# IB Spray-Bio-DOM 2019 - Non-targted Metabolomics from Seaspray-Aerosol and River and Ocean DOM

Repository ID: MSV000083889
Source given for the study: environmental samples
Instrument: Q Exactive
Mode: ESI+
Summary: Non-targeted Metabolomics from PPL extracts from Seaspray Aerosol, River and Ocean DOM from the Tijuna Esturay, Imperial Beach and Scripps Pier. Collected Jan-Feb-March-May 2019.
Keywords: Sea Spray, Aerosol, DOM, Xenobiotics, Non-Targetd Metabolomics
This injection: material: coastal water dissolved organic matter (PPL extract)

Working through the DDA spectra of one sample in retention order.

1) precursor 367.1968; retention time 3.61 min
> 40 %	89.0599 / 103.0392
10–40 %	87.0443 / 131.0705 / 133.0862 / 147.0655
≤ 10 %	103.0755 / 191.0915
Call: Ion C16H31O9+, likely [M+H]+ of C16H30O9; structure open.
Fragment ions: 191.0915: C8H15O5+ loss of C8H16O4; 147.0655: C6H11O4+; 131.0705: C6H11O3+; 103.0755: C5H11O2+; 103.0392: C4H7O3+; 89.0599: C4H9O2+; 87.0443: C4H7O2+
Ranked candidates for C16H30O9 [M+H]+: 0.17 O=C1COCCOCCOCCOCCOCCOCCOCCO1 (in silico); 0.83 not listed

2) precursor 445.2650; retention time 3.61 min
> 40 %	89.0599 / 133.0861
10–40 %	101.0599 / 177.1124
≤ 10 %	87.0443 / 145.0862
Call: Ion C19H41O11+, likely [M+H]+ of C19H40O11; structure open. Class: Glycerolipids.
Fragment ions: 145.0862: C7H13O3+; 101.0599: C5H9O2+; 89.0599: C4H9O2+; 87.0443: C4H7O2+

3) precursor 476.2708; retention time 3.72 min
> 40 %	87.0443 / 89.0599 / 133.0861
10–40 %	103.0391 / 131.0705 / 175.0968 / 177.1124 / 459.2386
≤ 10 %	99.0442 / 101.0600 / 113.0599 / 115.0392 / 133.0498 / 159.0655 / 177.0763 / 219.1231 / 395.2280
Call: Ion C19H42NO12+, likely [M+NH4]+ of C19H38O12; structure open.
Fragment ions: 395.2280: C18H35O9+ loss of CH7NO3; 219.1231: C10H19O5+; 177.0763: C7H13O5+; 175.0968: C8H15O4+; 159.0655: C7H11O4+; 133.0498: C5H9O4+; 131.0705: C6H11O3+; 115.0392: C5H7O3+; 113.0599: C6H9O2+; 103.0391: C4H7O3+; 101.0600: C5H9O2+; 99.0442: C5H7O2+; 89.0599: C4H9O2+; 87.0443: C4H7O2+

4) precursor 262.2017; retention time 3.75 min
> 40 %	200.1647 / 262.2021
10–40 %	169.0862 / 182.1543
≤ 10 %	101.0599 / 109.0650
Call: The ion is C13H28NO4+.
Fragment ions: 262.2021: precursor; 200.1647: C11H22NO2+ loss of C2H6O2; 182.1543: C11H20NO+ loss of C2H8O3; 109.0650: C7H9O+ loss of C6H19NO3; 101.0599: C5H9O2+ loss of C8H19NO2

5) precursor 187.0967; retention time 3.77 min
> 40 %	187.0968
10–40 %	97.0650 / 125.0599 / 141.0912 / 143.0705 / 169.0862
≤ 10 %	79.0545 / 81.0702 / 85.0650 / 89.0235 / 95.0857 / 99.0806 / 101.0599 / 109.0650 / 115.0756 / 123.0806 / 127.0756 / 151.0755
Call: The ion is C9H15O4+.
Fragment ions: 187.0968: precursor; 169.0862: C9H13O3+ loss of H2O; 151.0755: C9H11O2+ loss of 2 H2O; 143.0705: C7H11O3+ loss of C2H4O; 141.0912: C8H13O2+ loss of CH2O2; 127.0756: C7H11O2+ loss of C2H4O2; 125.0599: C7H9O2+ loss of C2H6O2; 123.0806: C8H11O+ loss of CH2O2 + H2O; 115.0756: C6H11O2+ loss of C3H4O2; 109.0650: C7H9O+ loss of C2H6O3; 101.0599: C5H9O2+ loss of C4H6O2; 99.0806: C6H11O+ loss of C3H4O3; 97.0650: C6H9O+ loss of C3H6O3; 95.0857: C7H11+ loss of C2H4O4; 89.0235: C3H5O3+ loss of C6H10O; 85.0650: C5H9O+ loss of C4H6O3; 81.0702: C6H9+ loss of C3H6O4; 79.0545: C6H7+ loss of C3H8O4

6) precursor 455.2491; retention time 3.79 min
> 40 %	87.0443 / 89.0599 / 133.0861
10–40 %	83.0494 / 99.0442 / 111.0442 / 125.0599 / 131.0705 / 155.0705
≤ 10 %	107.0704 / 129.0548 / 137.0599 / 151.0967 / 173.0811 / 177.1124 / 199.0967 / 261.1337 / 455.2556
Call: The ion is C20H39O11+.
Fragment ions: 261.1337: C12H21O6+ loss of C8H18O5; 199.0967: C10H15O4+; 173.0811: C8H13O4+; 155.0705: C8H11O3+; 151.0967: C6H15O4+; 137.0599: C8H9O2+; 131.0705: C6H11O3+; 129.0548: C6H9O3+; 125.0599: C7H9O2+; 111.0442: C6H7O2+; 107.0704: C4H11O3+; 99.0442: C5H7O2+; 89.0599: C4H9O2+; 87.0443: C4H7O2+; 83.0494: C5H7O+

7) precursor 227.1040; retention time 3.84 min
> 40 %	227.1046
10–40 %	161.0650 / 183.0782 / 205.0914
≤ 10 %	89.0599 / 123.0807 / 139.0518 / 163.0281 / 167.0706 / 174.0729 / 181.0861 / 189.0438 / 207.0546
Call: Not annotated.

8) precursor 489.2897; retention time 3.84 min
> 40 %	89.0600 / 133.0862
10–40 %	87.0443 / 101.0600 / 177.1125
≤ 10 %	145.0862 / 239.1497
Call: The ion is C21H45O12+.
Fragment ions: 239.1497: C10H23O6+; 145.0862: C7H13O3+; 101.0600: C5H9O2+; 89.0600: C4H9O2+; 87.0443: C4H7O2+

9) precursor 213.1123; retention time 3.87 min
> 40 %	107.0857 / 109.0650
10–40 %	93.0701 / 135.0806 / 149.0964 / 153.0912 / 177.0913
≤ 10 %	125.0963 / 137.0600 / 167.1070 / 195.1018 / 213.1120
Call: The ion is C11H17O4+.
Fragment ions: 213.1120: precursor; 195.1018: C11H15O3+ loss of H2O; 177.0913: C11H13O2+ loss of 2 H2O; 167.1070: C10H15O2+ loss of CH2O2; 153.0912: C9H13O2+ loss of C2H4O2; 149.0964: C10H13O+ loss of CH2O2 + H2O; 137.0600: C8H9O2+ loss of C3H8O2; 135.0806: C9H11O+ loss of C2H6O3; 125.0963: C8H13O+ loss of C3H4O3; 109.0650: C7H9O+ loss of C4H8O3; 107.0857: C8H11+ loss of C3H6O4; 93.0701: C7H9+ loss of C4H8O4

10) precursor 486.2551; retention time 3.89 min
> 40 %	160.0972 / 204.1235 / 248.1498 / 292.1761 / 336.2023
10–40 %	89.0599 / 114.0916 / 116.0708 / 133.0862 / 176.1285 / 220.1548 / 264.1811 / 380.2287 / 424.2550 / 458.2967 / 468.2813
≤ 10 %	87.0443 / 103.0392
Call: Ion formula probably C20H40NO12+.
Fragment ions: 424.2550: C19H38NO9+ loss of CH2O3; 380.2287: C17H34NO8+ loss of C3H6O4; 336.2023: C15H30NO7+ loss of C5H10O5; 292.1761: C13H26NO6+ loss of C7H14O6; 264.1811: C12H26NO5+; 248.1498: C11H22NO5+; 220.1548: C10H22NO4+; 204.1235: C9H18NO4+; 176.1285: C8H18NO3+; 160.0972: C7H14NO3+; 103.0392: C4H7O3+; 89.0599: C4H9O2+; 87.0443: C4H7O2+

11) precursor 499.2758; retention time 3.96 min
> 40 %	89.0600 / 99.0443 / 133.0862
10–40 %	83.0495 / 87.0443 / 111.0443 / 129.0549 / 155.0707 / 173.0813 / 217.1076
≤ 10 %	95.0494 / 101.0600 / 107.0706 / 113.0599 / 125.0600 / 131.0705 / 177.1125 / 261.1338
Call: The ion is C22H43O12+.
Fragment ions: 261.1338: C12H21O6+; 217.1076: C10H17O5+; 173.0813: C8H13O4+; 155.0707: C8H11O3+; 131.0705: C6H11O3+; 129.0549: C6H9O3+; 125.0600: C7H9O2+; 113.0599: C6H9O2+; 111.0443: C6H7O2+; 107.0706: C4H11O3+; 101.0600: C5H9O2+; 99.0443: C5H7O2+; 95.0494: C6H7O+; 89.0600: C4H9O2+; 87.0443: C4H7O2+; 83.0495: C5H7O+

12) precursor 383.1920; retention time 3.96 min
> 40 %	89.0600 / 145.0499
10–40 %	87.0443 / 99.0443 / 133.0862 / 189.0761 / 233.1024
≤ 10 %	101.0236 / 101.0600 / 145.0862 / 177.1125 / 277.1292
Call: Ion C16H31O10+, likely [M+H]+ of C16H30O10; structure open.
Fragment ions: 277.1292: C12H21O7+ loss of C4H10O3; 233.1024: C10H17O6+ loss of C6H14O4; 189.0761: C8H13O5+ loss of C8H18O5; 145.0862: C7H13O3+; 145.0499: C6H9O4+; 101.0600: C5H9O2+; 101.0236: C4H5O3+; 99.0443: C5H7O2+; 89.0600: C4H9O2+; 87.0443: C4H7O2+
Ranked candidates for C16H30O10 [M+H]+: 0.09 O=C(O)CCC(=O)OCCOCCOCCOCCOCCOCCO (in silico); 0.03 bis[2-[2-(2-hydroxyethoxy)ethoxy]ethyl] butanedioate, O=C(CCC(=O)OCCOCCOCCO)OCCOCCOCCO; 0.88 not listed
